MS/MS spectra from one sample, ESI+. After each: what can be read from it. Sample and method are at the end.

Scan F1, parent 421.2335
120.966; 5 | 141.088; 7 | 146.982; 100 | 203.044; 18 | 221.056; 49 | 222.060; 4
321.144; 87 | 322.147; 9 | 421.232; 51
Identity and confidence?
Likely formula C18H39O7P ([M+Na]+, ion C18H39NaO7P+). Confidence 1.00. Retention 8.9 min.
Possible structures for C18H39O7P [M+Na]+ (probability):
  Tri(butoxyethyl)phosphate, CCCCOCCOP(=O)(OCCOCCCC)OCCOCCCC (0.17)
  other (0.83)
Peak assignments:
  m/z 141.088 C6H14NaO2+
  m/z 146.982 C2H5NaO4P+
  m/z 203.044 C6H13NaO4P+
  m/z 321.144 C12H27NaO6P+ (C6H12O lost)

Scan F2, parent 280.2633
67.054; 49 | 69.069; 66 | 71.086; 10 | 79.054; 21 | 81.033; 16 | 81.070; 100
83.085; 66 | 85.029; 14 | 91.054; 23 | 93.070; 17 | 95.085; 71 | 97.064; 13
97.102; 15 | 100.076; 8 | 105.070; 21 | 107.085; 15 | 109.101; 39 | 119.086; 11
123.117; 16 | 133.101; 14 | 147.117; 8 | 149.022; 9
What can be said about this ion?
The ion is C18H34NO+. Likely class: Fatty Acyls. Confidence 1.00. Retention 9.8 min.
Peak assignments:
  m/z 67.054 C5H7+
  m/z 69.069 C5H9+
  m/z 71.086 C5H11+
  m/z 79.054 C6H7+
  m/z 81.033 C5H5O+ (C13H29N lost)
  m/z 81.070 C6H9+ (C12H25NO lost)
  m/z 83.085 C6H11+ (C12H23NO lost)
  m/z 91.054 C7H7+ (C11H27NO lost)
  m/z 93.070 C7H9+ (C11H25NO lost)
  m/z 95.085 C7H11+ (C11H23NO lost)
  m/z 97.064 C6H9O+ (C12H25N lost)
  m/z 97.102 C7H13+ (C11H21NO lost)
  m/z 100.076 C5H10NO+ (C13H24 lost)
  m/z 105.070 C8H9+ (C10H25NO lost)
  m/z 107.085 C8H11+ (C10H23NO lost)
  m/z 109.101 C8H13+ (C10H21NO lost)
  m/z 119.086 C9H11+ (C9H23NO lost)
  m/z 123.117 C9H15+ (C9H19NO lost)
  m/z 133.101 C10H13+ (C8H21NO lost)
  m/z 147.117 C11H15+ (C7H19NO lost)

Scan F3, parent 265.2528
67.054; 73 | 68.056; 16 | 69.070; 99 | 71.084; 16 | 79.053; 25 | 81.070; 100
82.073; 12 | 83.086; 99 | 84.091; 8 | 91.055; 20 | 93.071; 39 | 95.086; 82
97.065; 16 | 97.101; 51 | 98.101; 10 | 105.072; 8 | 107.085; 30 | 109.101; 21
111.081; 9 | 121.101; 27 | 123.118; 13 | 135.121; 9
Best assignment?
The ion is C18H33O+. Likely class: Fatty Acyls. Confidence 1.00. Retention 10.4 min.
Peak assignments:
  m/z 67.054 C5H7+ (C13H26O lost)
  m/z 69.070 C5H9+ (C13H24O lost)
  m/z 81.070 C6H9+ (C12H24O lost)
  m/z 83.086 C6H11+ (C12H22O lost)
  m/z 91.055 C7H7+ (C11H26O lost)
  m/z 93.071 C7H9+ (C11H24O lost)
  m/z 95.086 C7H11+ (C11H22O lost)
  m/z 97.065 C6H9O+ (C12H24 lost)
  m/z 97.101 C7H13+ (C11H20O lost)
  m/z 107.085 C8H11+ (C10H22O lost)
  m/z 109.101 C8H13+ (C10H20O lost)
  m/z 111.081 C7H11O+ (C11H22 lost)
  m/z 121.101 C9H13+ (C9H20O lost)

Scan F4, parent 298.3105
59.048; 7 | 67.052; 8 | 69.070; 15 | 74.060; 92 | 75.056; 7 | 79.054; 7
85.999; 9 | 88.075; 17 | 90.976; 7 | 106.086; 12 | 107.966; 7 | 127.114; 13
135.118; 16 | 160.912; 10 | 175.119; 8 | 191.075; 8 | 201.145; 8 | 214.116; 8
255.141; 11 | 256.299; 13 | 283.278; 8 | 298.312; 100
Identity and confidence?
The ion is C19H40NO+. Confidence 0.96. Retention 11.7 min.
Peak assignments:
  m/z 59.048 C3H7O+
  m/z 69.070 C5H9+
  m/z 74.060 C3H8NO+
  m/z 79.054 C6H7+
  m/z 88.075 C4H10NO+
  m/z 135.118 C10H15+ (C9H25NO lost)
  m/z 256.299 C17H38N+ (C2H2O lost)
  m/z 298.312 C19H40NO+ (precursor)

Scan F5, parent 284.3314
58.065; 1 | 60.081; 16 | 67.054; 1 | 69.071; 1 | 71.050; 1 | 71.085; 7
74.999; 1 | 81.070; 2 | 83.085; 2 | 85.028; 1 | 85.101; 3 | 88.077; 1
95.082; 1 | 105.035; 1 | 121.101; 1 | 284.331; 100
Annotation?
Likely formula C19H42N ([M]+, ion C19H42N+). Likely class: Organonitrogen compounds. Confidence 0.94. Retention 8.2 min.
Possible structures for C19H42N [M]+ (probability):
  cetrimonium, CCCCCCCCCCCCCCCC[N+](C)(C)C (0.17)
  other (0.83)
Peak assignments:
  m/z 58.065 C3H8N+
  m/z 60.081 C3H10N+
  m/z 69.071 C5H9+
  m/z 71.085 C5H11+
  m/z 83.085 C6H11+
  m/z 85.101 C6H13+ (C13H29N lost)
  m/z 284.331 C19H42N+ (precursor)

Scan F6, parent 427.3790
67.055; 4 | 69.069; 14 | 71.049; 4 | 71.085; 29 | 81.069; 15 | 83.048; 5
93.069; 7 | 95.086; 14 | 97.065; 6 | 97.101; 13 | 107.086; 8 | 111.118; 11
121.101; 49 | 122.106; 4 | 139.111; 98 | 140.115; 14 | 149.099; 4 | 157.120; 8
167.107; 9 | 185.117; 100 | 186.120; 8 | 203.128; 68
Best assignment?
Likely formula C26H50O4 ([M+H]+, ion C26H51O4+). Likely class: Fatty Acyls. Confidence 0.95. Retention 9.3 min.
Possible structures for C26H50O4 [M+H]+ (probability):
  bis (2ethylhexyl) sebacate, CCCCC(CC)COC(=O)CCCCCCCCC(=O)OCC(CC)CCCC (0.23)
  Dioctyl sebacate, CCCCCCCCOC(=O)CCCCCCCCC(=O)OCCCCCCCC (0.09)
  10-O-(2-ethylhexyl) 1-O-octyl decanedioate, CCCCCCCCOC(=O)CCCCCCCCC(=O)OCC(CC)CCCC (0.05)
  bis(6-methylheptyl) decanedioate, CC(C)CCCCCOC(=O)CCCCCCCCC(=O)OCCCCCC(C)C (0.04)
  other (0.59)
Peak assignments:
  m/z 69.069 C5H9+
  m/z 71.085 C5H11+
  m/z 81.069 C6H9+
  m/z 83.048 C5H7O+
  m/z 93.069 C7H9+
  m/z 95.086 C7H11+
  m/z 97.065 C6H9O+
  m/z 97.101 C7H13+
  m/z 107.086 C8H11+
  m/z 121.101 C9H13+
  m/z 139.111 C9H15O+
  m/z 167.107 C10H15O2+
  m/z 185.117 C10H17O3+
  m/z 203.128 C10H19O4+

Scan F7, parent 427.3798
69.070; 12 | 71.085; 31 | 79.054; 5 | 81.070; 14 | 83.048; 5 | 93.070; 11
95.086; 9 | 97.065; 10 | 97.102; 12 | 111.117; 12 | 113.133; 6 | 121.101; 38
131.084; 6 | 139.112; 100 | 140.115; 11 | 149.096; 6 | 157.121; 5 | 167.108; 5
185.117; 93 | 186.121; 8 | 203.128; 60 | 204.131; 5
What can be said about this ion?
Likely formula C26H50O4 ([M+H]+, ion C26H51O4+). Likely class: Fatty Acyls. Confidence 0.96. Retention 9.9 min.
Possible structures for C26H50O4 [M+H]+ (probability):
  bis (2ethylhexyl) sebacate, CCCCC(CC)COC(=O)CCCCCCCCC(=O)OCC(CC)CCCC (0.23)
  Dioctyl sebacate, CCCCCCCCOC(=O)CCCCCCCCC(=O)OCCCCCCCC (0.09)
  10-O-(2-ethylhexyl) 1-O-octyl decanedioate, CCCCCCCCOC(=O)CCCCCCCCC(=O)OCC(CC)CCCC (0.05)
  bis(6-methylheptyl) decanedioate, CC(C)CCCCCOC(=O)CCCCCCCCC(=O)OCCCCCC(C)C (0.04)
  other (0.59)
Peak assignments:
  m/z 69.070 C5H9+
  m/z 71.085 C5H11+
  m/z 79.054 C6H7+
  m/z 81.070 C6H9+
  m/z 83.048 C5H7O+
  m/z 93.070 C7H9+
  m/z 95.086 C7H11+
  m/z 97.065 C6H9O+
  m/z 97.102 C7H13+
  m/z 111.117 C8H15+
  m/z 113.133 C8H17+
  m/z 121.101 C9H13+
  m/z 139.112 C9H15O+
  m/z 149.096 C10H13O+
  m/z 167.108 C10H15O2+
  m/z 185.117 C10H17O3+
  m/z 203.128 C10H19O4+

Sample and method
Organism: Pseudomonas psychrophila
Medium: 10% cheese curd agar
Strain: JB418
Extract: acetonitrile
Method: Bruker Impact II qTOF, 100% methanol
Title: 20200311 Pseudomonas psychrophila sp JB418 MS2
